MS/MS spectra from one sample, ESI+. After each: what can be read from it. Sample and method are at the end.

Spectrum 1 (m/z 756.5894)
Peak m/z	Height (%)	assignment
57.0710	8	C4H9+
67.0552	11	C5H7+
69.0709	18	C5H9+
71.0865	9	C5H11+
81.0708	20	C6H9+
83.0864	19	C6H11+
85.1019	5	C6H13+
93.0707	6	C7H9+
95.0863	23	C7H11+
97.1020	17	C7H13+
107.0861	6	C8H11+
109.1018	13	C8H13+
111.1174	7	C8H15+
121.1016	10	C9H13+
123.1172	7	C9H15+
135.1172	9	C10H15+
292.2997	12	C20H38N+
293.2801	5
339.2896	6	C21H39O3+
367.3207	100	C23H43O3+
368.3239	24
390.2764	20	C20H41NO4P+
Result: Likely formula C43H82NO7P ([M+H]+, ion C43H83NO7P+). Class: Glycerophospholipids. Confidence 0.98. tR 14.9 min.

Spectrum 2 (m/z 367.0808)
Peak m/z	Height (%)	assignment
69.0708	1
71.0865	1
73.0658	1
81.0706	1
83.0865	1
95.0866	1
97.1019	1
100.1126	1
101.0605	1
105.0704	2	C8H9+
107.0860	1
109.1021	1
115.0760	2
121.1016	1
277.2166	1
324.0631	1
337.0709	1	C19H13O6+ loss of CH2O
339.0865	11	C19H15O6+ loss of CO
340.0891	2
341.0652	2
354.0739	1	C19H14O7+•
367.0812	100	precursor
Result: Best formula C20H14O7 as [M+H]+; not identified further. tR 14.9 min.

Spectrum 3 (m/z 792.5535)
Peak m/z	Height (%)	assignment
57.0710	45	C4H9+
67.0553	52	C5H7+
71.0865	52	C5H11+
79.0552	30	C6H7+
81.0708	55	C6H9+
83.0864	26	C6H11+
85.1020	36	C6H13+
87.0449	42	C4H7O2+
91.0551	46	C7H7+
93.0708	40	C7H9+
95.0864	59	C7H11+
97.1019	20	C7H13+
105.0707	28	C8H9+
109.1017	39	C8H13+
117.0706	20	C9H9+
119.0858	24	C9H11+
131.0860	28	C10H11+
135.0812	24	C9H11O+
184.0737	100	C5H15NO4P+
411.3079	45	C31H39+
651.5341	77
652.5416	37
Result: The ion is C45H79NO8P+. Class: Glycerophospholipids. Confidence 0.99. tR 15.0 min.

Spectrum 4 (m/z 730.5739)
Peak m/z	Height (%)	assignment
57.0710	17	C4H9+
67.0552	20	C5H7+
69.0709	27	C5H9+
71.0865	19	C5H11+
81.0708	31	C6H9+
83.0864	31	C6H11+
87.0449	37	C4H7O2+
93.0707	12	C7H9+
95.0863	32	C7H11+
97.0656	14	C6H9O+
97.1019	27	C7H13+
109.1017	21	C8H13+
111.1174	15	C8H15+
121.1018	22	C9H13+
135.1174	19	C10H15+
294.3159	14	C20H40N+
339.2896	100	C21H39O3+
340.2928	24
364.2605	14	C22H36O4+•
367.3206	75	C23H43O3+
368.3247	20
392.2922	16	C20H43NO4P+
Result: The ion is C41H81NO7P+. Class: Glycerophospholipids. Confidence 1.00. tR 15.0 min.

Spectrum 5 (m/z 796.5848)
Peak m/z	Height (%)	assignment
57.0710	58	C4H9+
67.0552	47	C5H7+
69.0709	29	C5H9+
71.0866	53	C5H11+
81.0707	58	C6H9+
83.0864	34	C6H11+
85.1019	39	C6H13+
87.0449	78	C4H7O2+
91.0551	33	C7H7+
93.0706	29	C7H9+
95.0863	70	C7H11+
97.1019	28	C7H13+
105.0705	36	C8H9+
107.0860	20	C8H11+
109.1017	43	C8H13+
119.0859	33	C9H11+
121.1018	22	C9H13+
133.1011	21	C10H13+
135.0808	31	C9H11O+
655.5650	100
656.5684	55
657.5831	32	C43H77O4+ loss of C2H6NO4P
Result: PE 40:4, C45H82NO8P, [M+H]+; phosphatidylethanolamine by its class-specific fragments. Only the total of carbons and double bonds is known. tR 15.0 min.

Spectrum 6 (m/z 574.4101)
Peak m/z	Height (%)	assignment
73.0294	7	C3H5O2+
89.0606	13
100.1128	15	C6H14N+
105.0705	11	C8H9+
109.1017	11	C8H13+
130.0869	9	C6H12NO2+
173.1176	24	C9H17O3+
312.1569	10
335.2369	13
337.2527	35	C24H33O+
355.2632	26	C24H35O2+
412.2842	33	C23H40O6+•
413.2886	10
430.2958	18	C26H40NO4+ loss of C8H16O2
466.3326	11	C27H46O6+•
484.3421	100	C30H46NO4+ loss of C4H10O2
485.3455	38
502.3531	23	C30H48NO5+ loss of C4H8O
503.3561	9
556.3992	50	C34H54NO5+ loss of H2O
557.4034	20
574.4117	40	precursor
Result: Best ion formula, uncertain: C34H56NO6+. Confidence 0.68. tR 15.0 min.

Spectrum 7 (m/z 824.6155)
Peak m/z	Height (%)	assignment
67.0552	46	C5H7+
69.0709	30	C5H9+
71.0866	56	C5H11+
79.0552	15	C6H7+
81.0708	56	C6H9+
83.0863	27	C6H11+
85.1021	37	C6H13+
91.0552	17	C7H7+
93.0707	26	C7H9+
95.0863	66	C7H11+
97.1019	22	C7H13+
105.0704	21	C8H9+
107.0863	19	C8H11+
109.1018	36	C8H13+
119.0859	20	C9H11+
121.1014	14	C9H13+
123.1172	23	C9H15+
131.0858	13	C10H11+
133.1017	17	C10H13+
267.2686	12	C18H35O+
683.5971	100	C45H79O4+ loss of C2H8NO4P
684.6008	50
Result: The ion is C47H87NO8P+. Class: Glycerophospholipids. Confidence 0.99. tR 15.0 min.

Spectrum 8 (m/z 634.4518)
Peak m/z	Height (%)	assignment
57.0710	11	C4H9+
59.0503	6	C3H7O+
71.0865	36	C5H11+
73.0294	5	C3H5O2+
73.0658	5	C4H9O+
85.1019	22	C6H13+
87.0449	28	C4H7O2+
89.0605	100	C4H9O2+
100.1126	7
101.0603	3
121.0652	14	C8H9O+
131.0707	4
133.0864	54	C6H13O3+
134.0897	4
147.0807	6	C10H11O+
163.1117	6	C11H15O+
165.0913	12	C10H13O2+
177.1125	8	C8H17O4+
247.2053	23
248.2080	5
291.2318	29	C19H31O2+
292.2341	7
Result: The ion is C33H64NO10+. Confidence 1.00. tR 15.1 min.

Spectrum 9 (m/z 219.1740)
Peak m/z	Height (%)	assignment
57.0710	3	C4H9+ loss of C11H14O
73.0657	1	C4H9O+ loss of C11H14
101.0604	2
105.0705	1
119.0858	1	C9H11+ loss of C6H12O
121.0288	3
121.0653	1	C8H9O+ loss of C7H14
121.1016	1
135.1173	1
145.0495	1
153.9371	1
159.1168	4	C12H15+ loss of C3H8O
160.0755	1
160.1202	1
161.0964	1	C11H13O+ loss of C4H10
161.1323	1	C12H17+ loss of C3H6O
163.1115	1	C11H15O+ loss of C4H8
177.1277	1	C12H17O+ loss of C3H6
203.1434	3	C14H19O+ loss of CH4
205.1591	22	C14H21O+ loss of CH2
206.1626	2
219.1746	100	precursor
Result: The ion is C15H23O+. Confidence 1.00. tR 15.1 min.
Ranked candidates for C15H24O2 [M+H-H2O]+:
  2,6-di-tert-butyl-4-methoxyphenol, COc1cc(C(C)(C)C)c(O)c(C(C)(C)C)c1 (0.12)
  3,5-Di-tert-butyl-4-hydroxybenzyl alcohol, CC(C)(C)c1cc(CO)cc(C(C)(C)C)c1O (0.10)
  something else (0.78)

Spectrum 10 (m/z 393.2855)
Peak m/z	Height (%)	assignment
71.0865	3
149.0235	20	C8H5O3+
150.0268	4
376.2593	100	C21H34N3O3+ loss of NH3
377.2625	25
378.2646	3
Result: Best ion formula, uncertain: C21H37N4O3+. Confidence 0.64. tR 15.1 min.
Ranked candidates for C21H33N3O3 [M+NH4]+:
  CC(C)(C)C(=O)Nc1cc(NC(=O)C(C)(C)C)cc(NC(=O)C(C)(C)C)c1 (0.25)
  something else (0.75)

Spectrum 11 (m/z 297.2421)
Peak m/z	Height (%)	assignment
57.0710	5	C4H9+
67.0552	6	C5H7+
69.0709	3
71.0865	10	C5H11+
81.0708	11	C6H9+
83.0864	3
95.0863	13	C7H11+
97.1019	2
109.1017	7	C8H13+ loss of C10H20O3
121.1016	5	C9H13+ loss of C9H20O3
123.1172	5	C9H15+ loss of C9H18O3
135.1172	3
141.1276	11	C9H17O+ loss of C9H16O2
151.1484	2
153.0909	3
169.1588	30	C11H21O+ loss of C7H12O2
170.1621	4
183.1383	100	C11H19O2+ loss of C7H14O
184.1418	12
251.2369	25	C17H31O+ loss of CH2O2
252.2401	6
279.2319	4
Result: The ion is C18H33O3+. Confidence 0.99. tR 15.1 min.

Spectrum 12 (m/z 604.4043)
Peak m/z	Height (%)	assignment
57.0709	17	C4H9+
59.0502	24	C3H7O+
71.0865	45	C5H11+
73.0294	33	C3H5O2+
83.0866	10	C6H11+
85.1019	24	C6H13+
87.0449	66	C4H7O2+
89.0606	52	C4H9O2+
95.0866	13	C7H11+
100.1129	23
101.0605	11	C5H9O2+
103.0397	100	C4H7O3+
105.0708	10	C8H9+
115.0765	10	C6H11O2+
121.0653	18	C8H9O+
131.0708	20	C6H11O3+
133.0865	27	C6H13O3+
147.0654	14	C6H11O4+
165.0904	14
175.0975	11	C8H15O4+
247.2060	29	C17H27O+
291.2326	30	C19H31O2+
Result: The ion is C31H58NO10+. Class: Phenol ethers. Confidence 1.00. tR 15.1 min.

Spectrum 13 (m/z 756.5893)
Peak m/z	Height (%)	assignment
57.0710	9	C4H9+
67.0552	11	C5H7+
69.0709	17	C5H9+
71.0865	8	C5H11+
81.0708	23	C6H9+
83.0864	19	C6H11+
85.1019	6	C6H13+
93.0707	6	C7H9+
95.0863	25	C7H11+
97.0656	6	C6H9O+
97.1019	17	C7H13+
107.0861	6	C8H11+
109.1017	14	C8H13+
111.1173	7	C8H15+
121.1016	11	C9H13+
123.1172	6	C9H15+
135.1173	9	C10H15+
149.1329	5	C11H17+
292.3002	13	C20H38N+
367.3206	100	C23H43O3+
368.3240	24
390.2767	18	C20H41NO4P+
Result: Likely formula C43H82NO7P ([M+H]+, ion C43H83NO7P+). Class: Glycerophospholipids. Confidence 0.98. tR 15.1 min.

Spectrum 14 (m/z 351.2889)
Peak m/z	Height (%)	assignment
67.0552	54	C5H7+
69.0709	16	C5H9+
73.0658	100	C4H9O+
81.0708	87	C6H9+
83.0863	14	C6H11+
93.0708	15	C7H9+
95.0863	100	C7H11+
107.0861	19	C8H11+
109.1017	54	C8H13+
121.1015	25	C9H13+
123.1173	35	C9H15+
135.1172	23	C10H15+
137.1329	19	C10H17+
149.1327	24	C11H17+
163.1481	17	C12H19+ loss of C10H20O3
173.1327	19	C13H17+ loss of C9H22O3
201.1275	14
216.0662	14
243.2108	22
261.2215	34	C18H29O+ loss of C4H10O2
279.2320	33	C18H31O2+ loss of C4H8O
325.0708	27
Result: The ion is C22H39O3+. Confidence 1.00. tR 15.1 min.

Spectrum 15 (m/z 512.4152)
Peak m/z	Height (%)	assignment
57.0710	20	C4H9+
59.0503	9	C3H7O+
69.0709	6	C5H9+
71.0866	24	C5H11+
73.0658	7	C4H9O+
81.0707	5	C6H9+
83.0863	8	C6H11+
85.1020	17	C6H13+
87.0448	8	C4H7O2+
89.0606	100	C4H9O2+
90.0636	6
95.0863	5	C7H11+
100.1129	20
105.0705	7	C8H9+
115.0760	12	C6H11O2+
117.0914	6	C6H13O2+
133.0863	64	C6H13O3+
135.0808	48	C9H11O+
136.0847	6
177.1125	15	C8H17O4+
227.0840	10
327.2010	8
Result: The ion is C26H58NO8+. Class: Organooxygen compounds. Confidence 0.97. tR 15.1 min.

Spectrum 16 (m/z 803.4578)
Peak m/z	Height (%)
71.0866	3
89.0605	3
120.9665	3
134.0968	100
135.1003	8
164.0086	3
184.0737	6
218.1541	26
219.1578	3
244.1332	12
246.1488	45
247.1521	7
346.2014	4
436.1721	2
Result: Unknown. tR 15.2 min.

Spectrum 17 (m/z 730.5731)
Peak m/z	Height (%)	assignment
57.0710	13	C4H9+
59.0502	11	C3H7O+
67.0552	18	C5H7+
69.0708	27	C5H9+
71.0865	16	C5H11+
81.0707	28	C6H9+
83.0863	36	C6H11+
85.1019	11	C6H13+
87.0449	51	C4H7O2+
95.0863	32	C7H11+
97.1019	23	C7H13+
109.1017	20	C8H13+
121.1016	20	C9H13+
135.1172	18	C10H15+
266.2839	12
294.3158	13	C20H40N+
339.2895	100	C21H39O3+
340.2929	24
364.2605	14	C22H36O4+•
367.3205	72	C23H43O3+
368.3239	19
392.2922	16	C20H43NO4P+
Result: The ion is C41H81NO7P+. Class: Glycerophospholipids. Confidence 1.00. tR 15.2 min.

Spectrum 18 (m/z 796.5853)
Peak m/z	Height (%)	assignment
57.0710	46	C4H9+
67.0553	44	C5H7+
69.0710	25	C5H9+
71.0865	53	C5H11+
79.0551	22	C6H7+
81.0707	69	C6H9+
83.0865	28	C6H11+
85.1020	41	C6H13+
91.0551	34	C7H7+
93.0707	32	C7H9+
95.0864	67	C7H11+
97.1020	35	C7H13+
105.0704	35	C8H9+
107.0860	22	C8H11+
109.1018	35	C8H13+
119.0859	41	C9H11+
133.1016	27	C10H13+
135.0810	43	C9H11O+
229.0798	22
655.5661	100	C43H75O4+ loss of C2H8NO4P
656.5678	56
657.5816	30	C43H77O4+ loss of C2H6NO4P
Result: Lipid: PE 40:4 (C45H82NO8P, [M+H]+). tR 15.2 min.

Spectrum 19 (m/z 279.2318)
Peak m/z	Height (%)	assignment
57.0710	11	C4H9+
67.0552	69	C5H7+
69.0709	29	C5H9+
81.0708	99	C6H9+ loss of C12H22O2
83.0864	17	C6H11+ loss of C12H20O2
93.0708	14	C7H9+ loss of C11H22O2
95.0863	100	C7H11+ loss of C11H20O2
107.0861	16	C8H11+ loss of C10H20O2
109.1017	46	C8H13+ loss of C10H18O2
121.1017	16	C9H13+ loss of C9H18O2
123.1174	27	C9H15+ loss of C9H16O2
135.1173	21	C10H15+ loss of C8H16O2
137.1329	21	C10H17+ loss of C8H14O2
149.0236	61
149.1327	12	C11H17+ loss of C7H14O2
153.1276	24	C10H17O+ loss of C8H14O
159.1172	8
163.1117	17	C11H15O+ loss of C7H16O
173.1327	12
219.1746	93	C15H23O+ loss of C3H8O
220.1780	22
279.2320	23	precursor
Result: The ion is C18H31O2+. Class: Fatty Acyls. Confidence 1.00. tR 15.2 min.

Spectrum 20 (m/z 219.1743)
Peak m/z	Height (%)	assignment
57.0710	3	C4H9+ loss of C11H14O
73.0656	1	C4H9O+ loss of C11H14
83.0864	1
95.0861	1
101.0605	2
105.0703	1
109.1016	1
113.9637	1
119.0860	1	C9H11+ loss of C6H12O
121.0290	3
121.0652	1	C8H9O+ loss of C7H14
133.1018	1
153.9370	1
159.1170	3	C12H15+ loss of C3H8O
160.0755	1
161.0965	1
161.1328	1	C12H17+ loss of C3H6O
163.1120	2	C11H15O+ loss of C4H8
203.1437	4	C14H19O+ loss of CH4
205.1590	22	C14H21O+ loss of CH2
206.1624	2
219.1745	100	precursor
Result: The ion is C15H23O+. Confidence 1.00. tR 15.2 min.
Ranked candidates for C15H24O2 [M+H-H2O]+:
  2,6-di-tert-butyl-4-methoxyphenol, COc1cc(C(C)(C)C)c(O)c(C(C)(C)C)c1 (0.12)
  3,5-Di-tert-butyl-4-hydroxybenzyl alcohol, CC(C)(C)c1cc(CO)cc(C(C)(C)C)c1O (0.10)
  something else (0.78)

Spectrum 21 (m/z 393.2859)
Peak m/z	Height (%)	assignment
71.0865	3
149.0235	19	C8H5O3+
150.0269	3
227.2005	14	C14H27O2+ loss of C7H10N4O
376.2594	100	C21H34N3O3+ loss of NH3
377.2625	25
378.2648	3
Result: Best ion formula, uncertain: C21H37N4O3+. Confidence 0.64. tR 15.2 min.
Ranked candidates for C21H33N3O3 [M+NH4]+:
  CC(C)(C)C(=O)Nc1cc(NC(=O)C(C)(C)C)cc(NC(=O)C(C)(C)C)c1 (0.25)
  something else (0.75)

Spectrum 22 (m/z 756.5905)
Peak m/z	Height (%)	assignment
57.0710	7	C4H9+
67.0553	12	C5H7+
69.0709	17	C5H9+
71.0866	6	C5H11+
81.0708	20	C6H9+
83.0864	21	C6H11+
85.1019	6	C6H13+
93.0706	6	C7H9+
95.0863	22	C7H11+
97.0658	5	C6H9O+
97.1020	16	C7H13+
107.0862	5	C8H11+
109.1017	15	C8H13+
111.1173	7	C8H15+
121.1017	12	C9H13+
123.1173	6	C9H15+
135.1173	9	C10H15+
149.1327	6	C11H17+
292.3000	11	C20H38N+
367.3207	100	C23H43O3+
368.3242	25
390.2763	18	C24H38O4+•
Result: Likely formula C43H82NO7P ([M+H]+, ion C43H83NO7P+). Class: Glycerophospholipids. Confidence 0.98. tR 15.3 min.

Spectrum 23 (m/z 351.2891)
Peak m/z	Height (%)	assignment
67.0553	46	C5H7+
71.0865	20	C5H11+
73.0658	100	C4H9O+
81.0708	90	C6H9+
83.0865	25	C6H11+
89.0608	20
95.0863	95	C7H11+
107.0864	20	C8H11+
109.1018	60	C8H13+
115.0756	19	C6H11O2+
121.1015	31	C9H13+
123.1174	36	C9H15+
135.1174	24	C10H15+
137.1324	19	C10H17+
147.1171	21	C11H15+
149.1329	24	C11H17+
201.1279	22
216.0658	52
227.2004	81	C14H27O2+ loss of C8H12O
261.2209	43
279.2313	31
325.0704	79
Result: The ion is C22H39O3+. Confidence 1.00. tR 15.3 min.

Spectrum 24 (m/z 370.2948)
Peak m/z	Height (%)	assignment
57.0710	34	C4H9+
71.0865	99	C5H11+
73.0295	22	C3H5O2+
81.0709	16	C6H9+
88.0765	17
89.0606	100
95.0863	24	C7H11+
100.1128	14
106.0867	31
109.1016	16	C8H13+
121.0652	79	C8H9O+
123.1174	17	C9H15+
133.0864	59
149.1328	12	C11H17+
165.0911	78	C10H13O2+
227.1277	73	C12H19O4+ loss of C9H21N
228.1310	12
240.2681	19
341.0645	34
353.2476	12
354.0730	51
355.0778	17
Result: The ion is C21H40NO4+. Confidence 0.99. tR 15.3 min.

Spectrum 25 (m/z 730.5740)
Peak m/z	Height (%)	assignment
57.0710	13	C4H9+
67.0553	17	C5H7+
69.0709	25	C5H9+
71.0865	17	C5H11+
81.0708	29	C6H9+
83.0864	30	C6H11+
87.0449	21	C4H7O2+
95.0863	33	C7H11+
97.0656	13	C6H9O+
97.1020	28	C7H13+
109.1017	20	C8H13+
111.1173	13	C8H15+
121.1016	20	C9H13+
135.1172	19	C10H15+
266.2841	11	C18H36N+
294.3159	13	C20H40N+
339.2896	100	C21H39O3+
340.2928	25
364.2610	15	C18H39NO4P+
367.3207	71	C23H43O3+
368.3246	19
392.2924	17	C20H43NO4P+
Result: The ion is C41H81NO7P+. Class: Glycerophospholipids. Confidence 1.00. tR 15.4 min.

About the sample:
Sample origin: Fusarium fujikuroi
MS platform: Q Exactive
Study design: Fusarium fujikuroi was grown in high- or low-nitrogen ICI medium, with or without conditioned medium from Ralstonia solanacearum GMI1000 or its ralsolamycin-deficient ΔrmyA mutant. The study asks how the bacterial lipopeptide ralsolamycin changes fungal secondary metabolite production.
This injection: treatment: conditioned medium of R. solanacearum ΔrmyA mutant (no ralsolamycin); medium: low-nitrogen ICI medium (6 mM NH4NO3); material: culture extract
Project: Fusarium
Keywords: Co-Culture 10% ICI 100% ICI
MassIVE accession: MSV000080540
